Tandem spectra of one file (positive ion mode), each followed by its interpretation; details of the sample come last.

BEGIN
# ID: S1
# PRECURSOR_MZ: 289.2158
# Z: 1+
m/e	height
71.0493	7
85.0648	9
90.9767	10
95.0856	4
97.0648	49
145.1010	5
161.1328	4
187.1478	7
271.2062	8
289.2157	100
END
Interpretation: Ion formula C19H29O2+; adduct and structure open. It comes off at 4.1 min.
Assigned peaks: 71.0493 = C4H7O+ | 85.0648 = C5H9O+ | 95.0856 = C7H11+ | 97.0648 = C6H9O+ | 145.1010 = C11H13+ | 161.1328 = C12H17+ | 187.1478 = C14H19+ | 271.2062 = C19H27O+ (H2O lost) | 289.2157 = C19H29O2+ (precursor)

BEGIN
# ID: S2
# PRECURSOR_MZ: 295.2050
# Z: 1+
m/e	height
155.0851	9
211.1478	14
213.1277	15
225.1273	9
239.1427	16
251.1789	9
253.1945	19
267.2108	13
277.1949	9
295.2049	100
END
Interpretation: Ion formula C21H27O+; adduct and structure open. It comes off at 4.1 min.
Assigned peaks: 155.0851 = C12H11+ | 211.1478 = C16H19+ (C5H8O lost) | 213.1277 = C15H17O+ (C6H10 lost) | 225.1273 = C16H17O+ (C5H10 lost) | 239.1427 = C17H19O+ (C4H8 lost) | 251.1789 = C19H23+ (C2H4O lost) | 253.1945 = C19H25+ (C2H2O lost) | 267.2108 = C20H27+ (CO lost) | 277.1949 = C21H25+ (H2O lost) | 295.2049 = C21H27O+ (precursor)

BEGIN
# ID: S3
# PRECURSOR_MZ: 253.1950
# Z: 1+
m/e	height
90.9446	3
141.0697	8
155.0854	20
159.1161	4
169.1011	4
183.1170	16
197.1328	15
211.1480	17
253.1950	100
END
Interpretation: Ion formula C19H25+; adduct and structure open. It comes off at 4.1 min.
Assigned peaks: 141.0697 = C11H9+ | 155.0854 = C12H11+ (C7H14 lost) | 159.1161 = C12H15+ (C7H10 lost) | 169.1011 = C13H13+ (C6H12 lost) | 183.1170 = C14H15+ (C5H10 lost) | 197.1328 = C15H17+ (C4H8 lost) | 211.1480 = C16H19+ (C3H6 lost) | 253.1950 = C19H25+ (precursor)

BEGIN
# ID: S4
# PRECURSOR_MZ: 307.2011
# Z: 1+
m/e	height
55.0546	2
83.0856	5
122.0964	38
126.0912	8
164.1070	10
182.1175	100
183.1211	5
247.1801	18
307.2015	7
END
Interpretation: Tentative composition C17H27N2O3+. It comes off at 4.1 min.
Assigned peaks: 83.0856 = C6H11+ | 122.0964 = C8H12N+ | 126.0912 = C7H12NO+ | 164.1070 = C10H14NO+ | 182.1175 = C10H16NO2+ | 247.1801 = C15H23N2O+ (C2H4O2 lost) | 307.2015 = C17H27N2O3+ (precursor)

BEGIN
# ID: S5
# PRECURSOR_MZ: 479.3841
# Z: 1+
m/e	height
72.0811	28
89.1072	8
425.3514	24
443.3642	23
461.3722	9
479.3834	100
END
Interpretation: [M+H]+ of C28H50N2O4: Putrescine-CA, CC(CCC(=O)NCCCCN)C1CCC2C3C(O)CC4CC(O)CCC4(C)C3CC(O)C12C, or an isomer much like it. Class: Steroids and steroid derivatives. It comes off at 4.1 min.
Assigned peaks: 72.0811 = C4H10N+ | 89.1072 = C4H13N2+ | 425.3514 = C28H45N2O+ (3 H2O lost) | 443.3642 = C28H47N2O2+ (2 H2O lost) | 461.3722 = C28H49N2O3+ (H2O lost) | 479.3834 = C28H51N2O4+ (precursor)
Chance of each structure for C28H50N2O4 [M+H]+: Putrescine-CA, CC(CCC(=O)NCCCCN)C1CCC2C3C(O)CC4CC(O)CCC4(C)C3CC(O)C12C 19% | CC(CCC(=O)NCCCCN)C1CCC2C3C(O)C(O)C4CC(O)CCC4(C)C3CCC12C (in silico) 7% | something else 74%

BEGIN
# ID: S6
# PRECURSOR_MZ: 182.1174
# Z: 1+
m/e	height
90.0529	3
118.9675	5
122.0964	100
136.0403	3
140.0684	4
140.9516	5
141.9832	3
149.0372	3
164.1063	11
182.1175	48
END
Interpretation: Ion C10H16NO2+, likely [M+H]+ of C10H15NO2; structure open. It comes off at 4.1 min.
Assigned peaks: 122.0964 = C8H12N+ (C2H4O2 lost) | 164.1063 = C10H14NO+ (H2O lost) | 182.1175 = C10H16NO2+ (precursor)

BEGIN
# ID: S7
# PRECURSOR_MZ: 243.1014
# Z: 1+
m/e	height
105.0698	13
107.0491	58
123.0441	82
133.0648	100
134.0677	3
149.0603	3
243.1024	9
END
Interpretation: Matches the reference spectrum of Equol. Formula C15H14O3, ion [M+H]+, structure Oc1ccc(C2COc3cc(O)ccc3C2)cc1. Class: Phenylpropanoids and polyketides > Isoflavonoids. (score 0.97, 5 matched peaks). It comes off at 4.2 min.
Assigned peaks: 105.0698 = C8H9+ | 107.0491 = C7H7O+ hydroxybenzyl | 123.0441 = C7H7O2+ | 133.0648 = C9H9O+ | 149.0603 = C9H9O2+ from *C1COc2cc(O)ccc2C1 | 243.1024 = C15H15O3+ (precursor)

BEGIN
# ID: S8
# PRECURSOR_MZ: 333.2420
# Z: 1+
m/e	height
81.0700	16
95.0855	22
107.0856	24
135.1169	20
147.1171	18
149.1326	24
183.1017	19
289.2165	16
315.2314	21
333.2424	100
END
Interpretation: Ion formula C21H33O3+; adduct and structure open. It comes off at 4.3 min.
Assigned peaks: 81.0700 = C6H9+ | 95.0855 = C7H11+ | 107.0856 = C8H11+ | 135.1169 = C10H15+ | 147.1171 = C11H15+ | 149.1326 = C11H17+ | 183.1017 = C10H15O3+ | 289.2165 = C19H29O2+ (C2H4O lost) | 315.2314 = C21H31O2+ (H2O lost) | 333.2424 = C21H33O3+ (precursor)

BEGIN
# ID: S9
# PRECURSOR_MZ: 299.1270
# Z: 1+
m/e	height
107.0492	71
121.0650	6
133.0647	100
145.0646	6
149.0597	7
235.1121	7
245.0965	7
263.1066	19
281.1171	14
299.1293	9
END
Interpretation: Putatively Enterolactone (C18H18O4, [M+H]+): O=C1OCC(Cc2cccc(O)c2)C1Cc1cccc(O)c1. Compound class: Lignans, neolignans and related compounds / Furanoid lignans. It comes off at 4.3 min.
Assigned peaks: 107.0492 = C7H7O+ from *Cc1cccc(O)c1 | 121.0650 = C8H9O+ | 133.0647 = C9H9O+ | 145.0646 = C10H9O+ | 149.0597 = C9H9O2+ | 235.1121 = C17H15O+ (CH2O2 + H2O lost) | 245.0965 = C18H13O+ (3 H2O lost) | 263.1066 = C18H15O2+ (2 H2O lost) | 281.1171 = C18H17O3+ (H2O lost) | 299.1293 = C18H19O4+ (precursor)

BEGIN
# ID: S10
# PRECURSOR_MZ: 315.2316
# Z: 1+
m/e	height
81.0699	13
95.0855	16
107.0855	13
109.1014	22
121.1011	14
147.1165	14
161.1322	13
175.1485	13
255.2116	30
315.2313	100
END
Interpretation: Ion formula C21H31O2+; adduct and structure open. It comes off at 4.3 min.
Assigned peaks: 81.0699 = C6H9+ | 95.0855 = C7H11+ | 107.0855 = C8H11+ | 109.1014 = C8H13+ | 121.1011 = C9H13+ | 147.1165 = C11H15+ | 161.1322 = C12H17+ | 175.1485 = C13H19+ | 255.2116 = C19H27+ (C2H4O2 lost) | 315.2313 = C21H31O2+ (precursor)

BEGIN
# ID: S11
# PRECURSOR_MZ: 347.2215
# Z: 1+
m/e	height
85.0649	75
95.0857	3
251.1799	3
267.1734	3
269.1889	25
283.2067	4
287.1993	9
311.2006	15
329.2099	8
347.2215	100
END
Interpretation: Ion C21H31O4+, likely [M+H]+ of C21H30O4; structure open. Class: Steroids and steroid derivatives. It comes off at 4.4 min.
Assigned peaks: 85.0649 = C5H9O+ | 251.1799 = C19H23+ (C2H8O4 lost) | 267.1734 = C19H23O+ (C2H8O3 lost) | 269.1889 = C19H25O+ (C2H6O3 lost) | 283.2067 = C20H27O+ (CH2O2 + H2O lost) | 311.2006 = C21H27O2+ (2 H2O lost) | 329.2099 = C21H29O3+ (H2O lost) | 347.2215 = C21H31O4+ (precursor)
Chance of each structure for C21H30O4 [M+H]+: CC(=O)C1CCC2C3=CC(=O)C4CC(O)CCC4(C)C3C(O)CC12C 11% | CC(=O)C1CCC2C3=CC(=O)C4CC(O)C(O)CC4(C)C3CCC12C 6% | CC(=O)C1CCC2C3C(=O)C=C4CC(O)CCC4(C)C3C(O)CC12C 5% | CC(=O)C1CCC2C3CC(O)C4=CC(=O)CC(O)C4(C)C3CCC12C 4% | something else 74%

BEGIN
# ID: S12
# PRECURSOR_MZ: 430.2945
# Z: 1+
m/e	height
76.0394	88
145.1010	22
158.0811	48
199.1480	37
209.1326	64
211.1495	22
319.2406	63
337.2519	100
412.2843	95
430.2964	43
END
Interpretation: Ion formula C26H40NO4+; adduct and structure open. Class: Steroids and steroid derivatives. It comes off at 4.5 min.
Assigned peaks: 76.0394 = C2H6NO2+ | 145.1010 = C11H13+ | 158.0811 = C7H12NO3+ | 199.1480 = C15H19+ | 209.1326 = C16H17+ | 337.2519 = C24H33O+ (C2H7NO3 lost) | 412.2843 = C26H38NO3+ (H2O lost) | 430.2964 = C26H40NO4+ (precursor)

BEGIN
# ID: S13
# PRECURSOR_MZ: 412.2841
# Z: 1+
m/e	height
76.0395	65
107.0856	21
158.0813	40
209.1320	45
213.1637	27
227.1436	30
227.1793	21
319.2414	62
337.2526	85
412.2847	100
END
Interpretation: Ion formula C26H38NO3+; adduct and structure open. Class: Steroids and steroid derivatives. It comes off at 4.5 min.
Assigned peaks: 76.0395 = C2H6NO2+ | 107.0856 = C8H11+ | 158.0813 = C7H12NO3+ | 209.1320 = C16H17+ | 213.1637 = C16H21+ | 227.1436 = C16H19O+ | 227.1793 = C17H23+ | 319.2414 = C24H31+ (C2H7NO3 lost) | 337.2526 = C24H33O+ (C2H5NO2 lost) | 412.2847 = C26H38NO3+ (precursor)

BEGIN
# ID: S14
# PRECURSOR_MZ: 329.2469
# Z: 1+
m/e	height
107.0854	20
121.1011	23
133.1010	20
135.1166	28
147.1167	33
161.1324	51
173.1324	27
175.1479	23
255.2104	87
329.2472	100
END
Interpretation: Ion formula C22H33O2+; adduct and structure open. Class: Steroids and steroid derivatives. It comes off at 4.6 min.
Assigned peaks: 107.0854 = C8H11+ | 121.1011 = C9H13+ | 133.1010 = C10H13+ | 135.1166 = C10H15+ | 147.1167 = C11H15+ | 161.1324 = C12H17+ | 173.1324 = C13H17+ | 175.1479 = C13H19+ | 255.2104 = C19H27+ (C3H6O2 lost) | 329.2472 = C22H33O2+ (precursor)

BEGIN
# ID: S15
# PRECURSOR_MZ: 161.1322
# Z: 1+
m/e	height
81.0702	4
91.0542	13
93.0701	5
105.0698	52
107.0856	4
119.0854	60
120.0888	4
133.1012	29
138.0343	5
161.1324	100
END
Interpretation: Ion formula C12H17+; adduct and structure open. It comes off at 4.6 min.
Assigned peaks: 81.0702 = C6H9+ (C6H8 lost) | 91.0542 = C7H7+ (C5H10 lost) | 93.0701 = C7H9+ (C5H8 lost) | 105.0698 = C8H9+ (C4H8 lost) | 107.0856 = C8H11+ (C4H6 lost) | 119.0854 = C9H11+ (C3H6 lost) | 133.1012 = C10H13+ (C2H4 lost) | 161.1324 = C12H17+ (precursor)

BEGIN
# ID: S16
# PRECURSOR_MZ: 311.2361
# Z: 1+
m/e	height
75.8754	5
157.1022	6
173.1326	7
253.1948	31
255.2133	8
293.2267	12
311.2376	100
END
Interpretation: Tentative composition C22H31O+. It comes off at 4.6 min.
Assigned peaks: 173.1326 = C13H17+ | 253.1948 = C19H25+ (C3H6O lost) | 293.2267 = C22H29+ (H2O lost) | 311.2376 = C22H31O+ (precursor)

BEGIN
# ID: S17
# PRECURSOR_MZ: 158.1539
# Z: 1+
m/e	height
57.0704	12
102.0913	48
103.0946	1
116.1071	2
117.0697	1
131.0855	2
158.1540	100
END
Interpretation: Ion C9H20NO+, likely [M+H]+ of C9H19NO; structure open. It comes off at 4.6 min.
Assigned peaks: 57.0704 = C4H9+ | 102.0913 = C5H12NO+ (C4H8 lost) | 158.1540 = C9H20NO+ (precursor)

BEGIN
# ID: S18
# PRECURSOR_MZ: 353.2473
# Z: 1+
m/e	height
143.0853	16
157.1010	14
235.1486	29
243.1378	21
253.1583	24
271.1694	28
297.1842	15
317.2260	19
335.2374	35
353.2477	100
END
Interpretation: Ion formula C24H33O2+; adduct and structure open. Class: Steroids and steroid derivatives. It comes off at 4.6 min.
Assigned peaks: 143.0853 = C11H11+ | 157.1010 = C12H13+ | 235.1486 = C18H19+ | 243.1378 = C16H19O2+ | 253.1583 = C18H21O+ | 271.1694 = C18H23O2+ (C6H10 lost) | 297.1842 = C20H25O2+ (C4H8 lost) | 317.2260 = C24H29+ (2 H2O lost) | 335.2374 = C24H31O+ (H2O lost) | 353.2477 = C24H33O2+ (precursor)

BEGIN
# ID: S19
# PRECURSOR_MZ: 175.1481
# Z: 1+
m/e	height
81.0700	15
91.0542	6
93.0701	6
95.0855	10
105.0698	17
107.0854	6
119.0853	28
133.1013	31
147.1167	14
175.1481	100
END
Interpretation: Ion formula C13H19+; adduct and structure open. It comes off at 4.7 min.
Assigned peaks: 81.0700 = C6H9+ (C7H10 lost) | 91.0542 = C7H7+ (C6H12 lost) | 93.0701 = C7H9+ (C6H10 lost) | 95.0855 = C7H11+ (C6H8 lost) | 105.0698 = C8H9+ (C5H10 lost) | 107.0854 = C8H11+ (C5H8 lost) | 119.0853 = C9H11+ (C4H8 lost) | 133.1013 = C10H13+ (C3H6 lost) | 147.1167 = C11H15+ (C2H4 lost) | 175.1481 = C13H19+ (precursor)

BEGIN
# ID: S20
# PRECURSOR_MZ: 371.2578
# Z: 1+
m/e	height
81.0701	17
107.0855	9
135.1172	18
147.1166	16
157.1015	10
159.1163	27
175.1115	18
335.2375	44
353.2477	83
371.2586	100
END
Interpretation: Ion formula C24H35O3+; adduct and structure open. Class: Steroids and steroid derivatives. It comes off at 4.8 min.
Assigned peaks: 81.0701 = C6H9+ | 107.0855 = C8H11+ | 135.1172 = C10H15+ | 147.1166 = C11H15+ | 157.1015 = C12H13+ | 159.1163 = C12H15+ | 175.1115 = C12H15O+ | 335.2375 = C24H31O+ (2 H2O lost) | 353.2477 = C24H33O2+ (H2O lost) | 371.2586 = C24H35O3+ (precursor)

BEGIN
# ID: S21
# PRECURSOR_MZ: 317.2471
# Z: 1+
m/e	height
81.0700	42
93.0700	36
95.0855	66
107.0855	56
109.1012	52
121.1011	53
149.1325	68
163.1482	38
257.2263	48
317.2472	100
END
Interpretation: Ion formula C21H33O2+; adduct and structure open. It comes off at 4.9 min.
Assigned peaks: 81.0700 = C6H9+ | 93.0700 = C7H9+ | 95.0855 = C7H11+ | 107.0855 = C8H11+ | 109.1012 = C8H13+ | 121.1011 = C9H13+ | 149.1325 = C11H17+ | 163.1482 = C12H19+ | 257.2263 = C19H29+ (C2H4O2 lost) | 317.2472 = C21H33O2+ (precursor)

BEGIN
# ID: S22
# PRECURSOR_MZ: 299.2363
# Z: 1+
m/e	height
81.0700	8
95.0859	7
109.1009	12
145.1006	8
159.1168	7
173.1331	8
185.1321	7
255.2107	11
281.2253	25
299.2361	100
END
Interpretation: Ion formula C21H31O+; adduct and structure open. Class: Steroids and steroid derivatives. It comes off at 4.9 min.
Assigned peaks: 81.0700 = C6H9+ | 95.0859 = C7H11+ | 109.1009 = C8H13+ | 145.1006 = C11H13+ | 159.1168 = C12H15+ | 173.1331 = C13H17+ | 185.1321 = C14H17+ | 255.2107 = C19H27+ (C2H4O lost) | 281.2253 = C21H29+ (H2O lost) | 299.2361 = C21H31O+ (precursor)

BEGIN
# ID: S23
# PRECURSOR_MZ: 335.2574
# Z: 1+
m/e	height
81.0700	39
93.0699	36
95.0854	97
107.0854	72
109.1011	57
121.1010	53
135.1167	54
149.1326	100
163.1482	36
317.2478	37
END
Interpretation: Ion formula C21H35O3+; adduct and structure open. It comes off at 4.9 min.
Assigned peaks: 81.0700 = C6H9+ | 93.0699 = C7H9+ | 95.0854 = C7H11+ | 107.0854 = C8H11+ | 109.1011 = C8H13+ | 121.1010 = C9H13+ | 135.1167 = C10H15+ | 149.1326 = C11H17+ | 163.1482 = C12H19+ | 317.2478 = C21H33O2+ (H2O lost)

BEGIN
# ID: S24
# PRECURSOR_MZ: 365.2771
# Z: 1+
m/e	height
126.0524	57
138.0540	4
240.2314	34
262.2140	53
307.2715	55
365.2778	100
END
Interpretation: [M+Na]+ of C19H38N2O3: Lauramidopropyl betaine, CCCCCCCCCCCC(=O)NCCC[N+](C)(C)CC(=O)[O-], or an isomer much like it. Class: Carboxylic acids and derivatives. It comes off at 4.9 min.
Assigned peaks: 126.0524 = C4H9NNaO2+ | 138.0540 = C7H8NO2+ | 240.2314 = C15H30NO+ | 262.2140 = C15H29NNaO+ | 307.2715 = C17H36N2NaO+ (C2H2O2 lost) | 365.2778 = C19H38N2NaO3+ (precursor)
Chance of each structure for C19H38N2O3 [M+Na]+: Lauramidopropyl betaine, CCCCCCCCCCCC(=O)NCCC[N+](C)(C)CC(=O)[O-] 94% | something else 6%

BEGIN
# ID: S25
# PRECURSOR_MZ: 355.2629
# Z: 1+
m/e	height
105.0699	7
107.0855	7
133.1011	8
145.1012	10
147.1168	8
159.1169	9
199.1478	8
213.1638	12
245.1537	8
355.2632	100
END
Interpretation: Ion formula C24H35O2+; adduct and structure open. Class: Steroids and steroid derivatives. It comes off at 5.0 min.
Assigned peaks: 105.0699 = C8H9+ | 107.0855 = C8H11+ | 133.1011 = C10H13+ | 145.1012 = C11H13+ | 147.1168 = C11H15+ | 159.1169 = C12H15+ | 199.1478 = C15H19+ | 213.1638 = C16H21+ | 245.1537 = C16H21O2+ | 355.2632 = C24H35O2+ (precursor)

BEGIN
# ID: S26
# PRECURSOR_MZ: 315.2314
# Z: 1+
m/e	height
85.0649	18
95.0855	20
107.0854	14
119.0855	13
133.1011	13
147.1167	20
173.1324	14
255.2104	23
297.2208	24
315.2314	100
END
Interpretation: Ion formula C21H31O2+; adduct and structure open. Class: Steroids and steroid derivatives. It comes off at 5.0 min.
Assigned peaks: 85.0649 = C5H9O+ | 95.0855 = C7H11+ | 107.0854 = C8H11+ | 119.0855 = C9H11+ | 133.1011 = C10H13+ | 147.1167 = C11H15+ | 173.1324 = C13H17+ | 255.2104 = C19H27+ (C2H4O2 lost) | 297.2208 = C21H29O+ (H2O lost) | 315.2314 = C21H31O2+ (precursor)

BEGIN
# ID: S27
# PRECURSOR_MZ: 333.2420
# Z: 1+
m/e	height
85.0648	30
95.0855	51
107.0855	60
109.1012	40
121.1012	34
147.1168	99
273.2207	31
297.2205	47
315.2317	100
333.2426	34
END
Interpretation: Ion C21H33O3+, likely [M+H]+ of C21H32O3; structure open. It comes off at 5.0 min.
Assigned peaks: 85.0648 = C5H9O+ | 95.0855 = C7H11+ | 107.0855 = C8H11+ | 109.1012 = C8H13+ | 121.1012 = C9H13+ | 147.1168 = C11H15+ | 273.2207 = C19H29O+ (C2H4O2 lost) | 297.2205 = C21H29O+ (2 H2O lost) | 315.2317 = C21H31O2+ (H2O lost) | 333.2426 = C21H33O3+ (precursor)
Chance of each structure for C21H32O3 [M+H]+: Alfaxalone, CC(=O)C1CCC2C3CCC4CC(O)CCC4(C)C3C(=O)CC12C 24% | CC(=O)C1CCC2C3CCC4CCC(O)CC4(C)C3C(=O)CC12C 6% | CC(=O)C1CCC2C3CCC4CCCC(O)C4(C)C3C(=O)CC12C 5% | CC(=O)C1CCC2C3CCC4CC(O)C(=O)CC4(C)C3CCC12C 5% | CC(=O)C1CCC2(C)C(CCC3C4CCC(=O)OC4(C)CCC32)C1 (in silico) 3% | something else 57%

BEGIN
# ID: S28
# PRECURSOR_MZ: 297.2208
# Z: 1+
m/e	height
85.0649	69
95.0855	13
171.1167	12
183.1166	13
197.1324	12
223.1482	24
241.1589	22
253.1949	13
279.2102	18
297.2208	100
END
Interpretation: Ion formula C21H29O+; adduct and structure open. Class: Steroids and steroid derivatives. It comes off at 5.0 min.
Assigned peaks: 85.0649 = C5H9O+ | 95.0855 = C7H11+ | 171.1167 = C13H15+ | 183.1166 = C14H15+ | 197.1324 = C15H17+ | 223.1482 = C17H19+ (C4H10O lost) | 241.1589 = C17H21O+ (C4H8 lost) | 253.1949 = C19H25+ (C2H4O lost) | 279.2102 = C21H27+ (H2O lost) | 297.2208 = C21H29O+ (precursor)

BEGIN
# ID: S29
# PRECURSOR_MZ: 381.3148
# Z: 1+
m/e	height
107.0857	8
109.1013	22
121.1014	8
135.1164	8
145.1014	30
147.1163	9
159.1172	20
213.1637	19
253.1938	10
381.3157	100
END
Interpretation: Ion formula C27H41O+; adduct and structure open. Class: Steroids and steroid derivatives. It comes off at 5.1 min.
Assigned peaks: 107.0857 = C8H11+ | 109.1013 = C8H13+ | 121.1014 = C9H13+ | 135.1164 = C10H15+ | 145.1014 = C11H13+ | 147.1163 = C11H15+ | 159.1172 = C12H15+ | 213.1637 = C16H21+ | 381.3157 = C27H41O+ (precursor)

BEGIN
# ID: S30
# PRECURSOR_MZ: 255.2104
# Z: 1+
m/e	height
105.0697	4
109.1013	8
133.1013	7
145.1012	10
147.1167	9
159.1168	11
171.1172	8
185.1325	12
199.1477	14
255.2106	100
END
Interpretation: Ion formula C19H27+; adduct and structure open. It comes off at 5.1 min.
Assigned peaks: 105.0697 = C8H9+ | 109.1013 = C8H13+ | 133.1013 = C10H13+ | 145.1012 = C11H13+ | 147.1167 = C11H15+ | 159.1168 = C12H15+ (C7H12 lost) | 171.1172 = C13H15+ (C6H12 lost) | 185.1325 = C14H17+ (C5H10 lost) | 199.1477 = C15H19+ (C4H8 lost) | 255.2106 = C19H27+ (precursor)

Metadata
Organism: Rattus
Instrument: Q Exactive
Preparation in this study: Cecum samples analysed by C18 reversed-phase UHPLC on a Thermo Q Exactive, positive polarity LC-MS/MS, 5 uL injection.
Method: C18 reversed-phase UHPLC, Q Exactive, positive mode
Material: cecum
Project: SEED - Rat Cecum
Tags: SEED, CMI, rat, cecum
